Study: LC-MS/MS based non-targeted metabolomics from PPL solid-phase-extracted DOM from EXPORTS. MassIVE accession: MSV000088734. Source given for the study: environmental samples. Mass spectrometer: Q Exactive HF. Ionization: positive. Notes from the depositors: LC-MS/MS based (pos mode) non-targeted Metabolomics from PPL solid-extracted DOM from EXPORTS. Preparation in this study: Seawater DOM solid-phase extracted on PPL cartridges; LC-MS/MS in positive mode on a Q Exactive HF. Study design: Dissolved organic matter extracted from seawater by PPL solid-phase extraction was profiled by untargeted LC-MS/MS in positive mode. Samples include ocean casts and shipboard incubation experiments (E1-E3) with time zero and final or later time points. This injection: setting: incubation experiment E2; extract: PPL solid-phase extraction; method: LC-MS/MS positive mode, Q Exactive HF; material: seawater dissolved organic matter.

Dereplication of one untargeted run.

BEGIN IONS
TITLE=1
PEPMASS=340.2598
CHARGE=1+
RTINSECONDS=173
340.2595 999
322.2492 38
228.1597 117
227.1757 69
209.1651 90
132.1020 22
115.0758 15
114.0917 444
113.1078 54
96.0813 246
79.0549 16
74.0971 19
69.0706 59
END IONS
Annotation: Ion formula C18H34N3O3+; adduct and structure open.
Assigned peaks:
  69.0706 = C5H9+
  74.0971 = C4H12N+
  96.0813 = C6H10N+
  113.1078 = C6H13N2+
  114.0917 = C6H12NO+
  132.1020 = C6H14NO2+
  209.1651 = C12H21N2O+
  227.1757 = C12H23N2O2+
  228.1597 = C12H22NO3+
  322.2492 = C18H32N3O2+ (loss of H2O)
  340.2595 = C18H34N3O3+ precursor

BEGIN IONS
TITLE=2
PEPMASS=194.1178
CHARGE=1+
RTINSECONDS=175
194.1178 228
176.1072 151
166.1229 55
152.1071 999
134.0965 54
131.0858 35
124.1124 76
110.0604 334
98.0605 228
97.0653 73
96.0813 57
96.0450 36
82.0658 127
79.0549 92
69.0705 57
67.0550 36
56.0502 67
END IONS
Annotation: Ion formula C11H16NO2+; adduct and structure open.
Assigned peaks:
  56.0502 = C3H6N+
  69.0705 = C5H9+
  79.0549 = C6H7+
  82.0658 = C5H8N+
  96.0813 = C6H10N+ (loss of C5H6O2)
  97.0653 = C6H9O+ (loss of C5H7NO)
  98.0605 = C5H8NO+ (loss of C6H8O)
  110.0604 = C6H8NO+ (loss of C5H8O)
  124.1124 = C8H14N+ (loss of C3H2O2)
  134.0965 = C9H12N+ (loss of C2H4O2)
  152.1071 = C9H14NO+ (loss of C2H2O)
  166.1229 = C10H16NO+ (loss of CO)
  176.1072 = C11H14NO+ (loss of H2O)
  194.1178 = C11H16NO2+ precursor

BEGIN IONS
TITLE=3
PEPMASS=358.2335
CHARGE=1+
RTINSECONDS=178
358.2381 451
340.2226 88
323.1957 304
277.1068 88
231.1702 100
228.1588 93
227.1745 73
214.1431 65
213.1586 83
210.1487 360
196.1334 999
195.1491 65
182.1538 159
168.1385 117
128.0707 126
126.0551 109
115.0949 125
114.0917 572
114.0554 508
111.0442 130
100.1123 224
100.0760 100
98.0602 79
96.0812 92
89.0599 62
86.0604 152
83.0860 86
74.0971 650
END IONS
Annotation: Ion formula C17H32N3O5+; adduct and structure open.
Assigned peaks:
  74.0971 = C4H12N+
  83.0860 = C6H11+
  86.0604 = C4H8NO+
  96.0812 = C6H10N+
  98.0602 = C5H8NO+
  100.0760 = C5H10NO+
  100.1123 = C6H14N+
  111.0442 = C6H7O2+
  114.0554 = C5H8NO2+
  114.0917 = C6H12NO+
  126.0551 = C6H8NO2+
  128.0707 = C6H10NO2+
  168.1385 = C10H18NO+
  182.1538 = C11H20NO+
  195.1491 = C11H19N2O+
  196.1334 = C11H18NO2+
  210.1487 = C12H20NO2+
  231.1702 = C11H23N2O3+
  358.2381 = C17H32N3O5+ precursor

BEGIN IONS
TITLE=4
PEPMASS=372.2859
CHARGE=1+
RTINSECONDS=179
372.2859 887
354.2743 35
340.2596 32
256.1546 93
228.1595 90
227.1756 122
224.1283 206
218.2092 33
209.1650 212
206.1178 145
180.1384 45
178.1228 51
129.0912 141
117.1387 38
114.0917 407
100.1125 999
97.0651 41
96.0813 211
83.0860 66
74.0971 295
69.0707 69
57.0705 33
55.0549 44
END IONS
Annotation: Likely formula C19H37N3O4 ([M+H]+, ion C19H38N3O4+).
Assigned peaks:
  55.0549 = C4H7+
  69.0707 = C5H9+
  74.0971 = C4H12N+
  83.0860 = C6H11+
  96.0813 = C6H10N+
  97.0651 = C6H9O+
  100.1125 = C6H14N+
  114.0917 = C6H12NO+
  129.0912 = C7H13O2+
  178.1228 = C11H16NO+
  180.1384 = C11H18NO+
  209.1650 = C12H21N2O+
  227.1756 = C12H23N2O2+
  228.1595 = C12H22NO3+
  256.1546 = C13H22NO4+
  372.2859 = C19H38N3O4+ precursor

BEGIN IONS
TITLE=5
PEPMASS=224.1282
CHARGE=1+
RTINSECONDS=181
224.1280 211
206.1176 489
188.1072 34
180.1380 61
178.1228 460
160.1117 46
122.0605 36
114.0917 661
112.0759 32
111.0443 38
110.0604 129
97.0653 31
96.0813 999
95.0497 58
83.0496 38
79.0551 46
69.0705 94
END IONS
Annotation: Ion formula C12H18NO3+; adduct and structure open.
Assigned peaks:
  69.0705 = C5H9+
  79.0551 = C6H7+
  95.0497 = C6H7O+
  96.0813 = C6H10N+
  110.0604 = C6H8NO+
  114.0917 = C6H12NO+
  160.1117 = C11H14N+ (loss of CH2O2 + H2O)
  178.1228 = C11H16NO+ (loss of CH2O2)
  180.1380 = C11H18NO+ (loss of CO2)
  206.1176 = C12H16NO2+ (loss of H2O)
  224.1280 = C12H18NO3+ precursor

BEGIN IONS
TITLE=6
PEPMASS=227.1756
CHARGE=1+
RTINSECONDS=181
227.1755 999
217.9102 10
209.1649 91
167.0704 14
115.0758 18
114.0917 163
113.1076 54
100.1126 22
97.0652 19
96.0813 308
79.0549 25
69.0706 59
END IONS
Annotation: Ion formula C12H23N2O2+; adduct and structure open.
Assigned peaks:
  69.0706 = C5H9+
  79.0549 = C6H7+
  96.0813 = C6H10N+
  97.0652 = C6H9O+
  100.1126 = C6H14N+
  113.1076 = C6H13N2+
  114.0917 = C6H12NO+
  115.0758 = C6H11O2+
  209.1649 = C12H21N2O+ (loss of H2O)
  227.1755 = C12H23N2O2+ precursor

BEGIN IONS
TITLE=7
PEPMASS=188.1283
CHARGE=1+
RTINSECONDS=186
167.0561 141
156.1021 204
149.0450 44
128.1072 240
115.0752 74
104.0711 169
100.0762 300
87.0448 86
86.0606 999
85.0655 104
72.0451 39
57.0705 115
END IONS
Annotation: Likely formula C9H17NO3 ([M+H]+, ion C9H18NO3+). Likely class: Carboxylic acids and derivatives.
Assigned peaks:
  57.0705 = C4H9+
  85.0655 = C5H9O+
  86.0606 = C4H8NO+
  87.0448 = C4H7O2+
  100.0762 = C5H10NO+ (loss of C4H8O2)
  104.0711 = C4H10NO2+ (loss of C5H8O)
  115.0752 = C6H11O2+ (loss of C3H7NO)
  128.1072 = C7H14NO+ (loss of C2H4O2)
  156.1021 = C8H14NO2+ (loss of CH4O)

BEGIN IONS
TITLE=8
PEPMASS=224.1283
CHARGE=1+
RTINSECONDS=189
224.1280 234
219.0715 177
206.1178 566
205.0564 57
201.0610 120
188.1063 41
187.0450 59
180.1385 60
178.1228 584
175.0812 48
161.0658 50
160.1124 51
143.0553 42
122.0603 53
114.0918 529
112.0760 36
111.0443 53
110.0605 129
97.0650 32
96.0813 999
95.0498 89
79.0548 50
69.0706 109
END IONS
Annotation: Ion formula C12H18NO3+; adduct and structure open.
Assigned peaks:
  69.0706 = C5H9+
  79.0548 = C6H7+
  95.0498 = C6H7O+
  96.0813 = C6H10N+
  110.0605 = C6H8NO+
  111.0443 = C6H7O2+
  114.0918 = C6H12NO+
  122.0603 = C7H8NO+
  160.1124 = C11H14N+ (loss of CH2O2 + H2O)
  178.1228 = C11H16NO+ (loss of CH2O2)
  180.1385 = C11H18NO+ (loss of CO2)
  206.1178 = C12H16NO2+ (loss of H2O)
  224.1280 = C12H18NO3+ precursor

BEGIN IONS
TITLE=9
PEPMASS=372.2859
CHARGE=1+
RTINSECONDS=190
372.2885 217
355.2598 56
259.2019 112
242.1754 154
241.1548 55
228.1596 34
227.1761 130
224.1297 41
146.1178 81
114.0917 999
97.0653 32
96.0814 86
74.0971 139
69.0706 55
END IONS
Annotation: Likely formula C19H37N3O4 ([M+H]+, ion C19H38N3O4+).
Assigned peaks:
  69.0706 = C5H9+
  74.0971 = C4H12N+
  96.0814 = C6H10N+
  114.0917 = C6H12NO+
  146.1178 = C7H16NO2+
  227.1761 = C12H23N2O2+
  241.1548 = C12H21N2O3+
  242.1754 = C13H24NO3+
  259.2019 = C13H27N2O3+
  355.2598 = C19H35N2O4+ (loss of NH3)
  372.2885 = C19H38N3O4+ precursor
Chance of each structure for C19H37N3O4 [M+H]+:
  0.17 COC(=O)CCCCCNC(=O)CCCCCNC(=O)CCCCCN (in silico)
  0.83 something else

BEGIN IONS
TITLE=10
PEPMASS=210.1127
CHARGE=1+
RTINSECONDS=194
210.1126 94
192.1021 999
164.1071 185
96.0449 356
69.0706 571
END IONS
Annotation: Ion formula C11H16NO3+; adduct and structure open.
Assigned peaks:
  69.0706 = C5H9+
  96.0449 = C5H6NO+
  164.1071 = C10H14NO+ (loss of CH2O2)
  192.1021 = C11H14NO2+ (loss of H2O)
  210.1126 = C11H16NO3+ precursor

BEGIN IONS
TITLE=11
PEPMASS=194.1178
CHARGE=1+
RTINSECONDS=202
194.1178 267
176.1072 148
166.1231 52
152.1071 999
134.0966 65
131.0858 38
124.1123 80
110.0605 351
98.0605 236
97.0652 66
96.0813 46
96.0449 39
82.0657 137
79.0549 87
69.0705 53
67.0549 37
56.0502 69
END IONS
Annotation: Ion formula C11H16NO2+; adduct and structure open.
Assigned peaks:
  56.0502 = C3H6N+
  69.0705 = C5H9+
  79.0549 = C6H7+
  82.0657 = C5H8N+
  96.0813 = C6H10N+ (loss of C5H6O2)
  97.0652 = C6H9O+ (loss of C5H7NO)
  98.0605 = C5H8NO+ (loss of C6H8O)
  110.0605 = C6H8NO+ (loss of C5H8O)
  124.1123 = C8H14N+ (loss of C3H2O2)
  134.0966 = C9H12N+ (loss of C2H4O2)
  152.1071 = C9H14NO+ (loss of C2H2O)
  166.1231 = C10H16NO+ (loss of CO)
  176.1072 = C11H14NO+ (loss of H2O)
  194.1178 = C11H16NO2+ precursor

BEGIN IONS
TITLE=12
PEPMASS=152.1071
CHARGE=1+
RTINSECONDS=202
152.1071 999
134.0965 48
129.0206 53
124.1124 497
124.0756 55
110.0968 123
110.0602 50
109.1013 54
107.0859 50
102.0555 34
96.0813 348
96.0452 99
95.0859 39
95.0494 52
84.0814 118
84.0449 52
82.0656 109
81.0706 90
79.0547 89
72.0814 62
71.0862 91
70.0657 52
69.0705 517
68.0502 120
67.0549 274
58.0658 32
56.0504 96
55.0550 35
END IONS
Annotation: Ion formula C9H14NO+; adduct and structure open. Possibly an in-source product of 11.
Assigned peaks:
  55.0550 = C4H7+ (loss of C5H7NO)
  56.0504 = C3H6N+ (loss of C6H8O)
  58.0658 = C3H8N+ (loss of C6H6O)
  67.0549 = C5H7+ (loss of C4H7NO)
  68.0502 = C4H6N+ (loss of C5H8O)
  69.0705 = C5H9+ (loss of C4H5NO)
  70.0657 = C4H8N+ (loss of C5H6O)
  71.0862 = C5H11+ (loss of C4H3NO)
  72.0814 = C4H10N+ (loss of C5H4O)
  79.0547 = C6H7+ (loss of C3H7NO)
  81.0706 = C6H9+ (loss of C3H5NO)
  82.0656 = C5H8N+ (loss of C4H6O)
  84.0449 = C4H6NO+ (loss of C5H8)
  84.0814 = C5H10N+ (loss of C4H4O)
  95.0494 = C6H7O+ (loss of C3H7N)
  95.0859 = C7H11+ (loss of C2H3NO)
  96.0452 = C5H6NO+ (loss of C4H8)
  96.0813 = C6H10N+ (loss of C3H4O)
  107.0859 = C8H11+ (loss of CH3NO)
  109.1013 = C8H13+ (loss of HNCO)
  110.0602 = C6H8NO+ (loss of C3H6)
  110.0968 = C7H12N+ (loss of C2H2O)
  124.0756 = C7H10NO+ (loss of C2H4)
  124.1124 = C8H14N+ (loss of CO)
  134.0965 = C9H12N+ (loss of H2O)
  152.1071 = C9H14NO+ precursor
